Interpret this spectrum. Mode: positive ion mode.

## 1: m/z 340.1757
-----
340.1758: 100 C17H26NO6+ precursor;
88.0399: 70 C3H6NO2+;
308.1129: 27;
322.1286: 26;
280.1544: 24 C15H22NO4+ loss of C2H4O2;
308.1832: 23;
262.1078: 21 C14H16NO4+ loss of C3H10O2;
203.1069: 19 C13H15O2+;
280.1184: 18 C14H18NO5+ loss of C3H8O;
95.0860: 16 C7H11+;
294.1706: 15 C16H24NO4+ loss of CH2O2;
130.0865: 15 C6H12NO2+;
175.1122: 15 C12H15O+;
294.1349: 14 C15H20NO5+ loss of C2H6O;
290.1034: 13;
234.1492: 13 C14H20NO2+;
276.1597: 12 C16H22NO3+ loss of CH2O2 + H2O;
202.1223: 12 C13H16NO+;
262.1427: 11;
234.1135: 11 C13H16NO3+;
308.1497: 11 C16H22NO5+ loss of CH4O;
322.1672: 11
-----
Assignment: The ion is C17H26NO6+. Elutes at 275 s.

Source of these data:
Source given for the study: dissolved organic matter
Mass spectrometer: Q Exactive Plus
Preparation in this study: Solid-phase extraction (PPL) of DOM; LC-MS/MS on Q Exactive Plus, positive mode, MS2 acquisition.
This injection: material: dissolved organic matter, PPL extract
Data set: NIOZ data for DOM interlaboratory study
MassIVE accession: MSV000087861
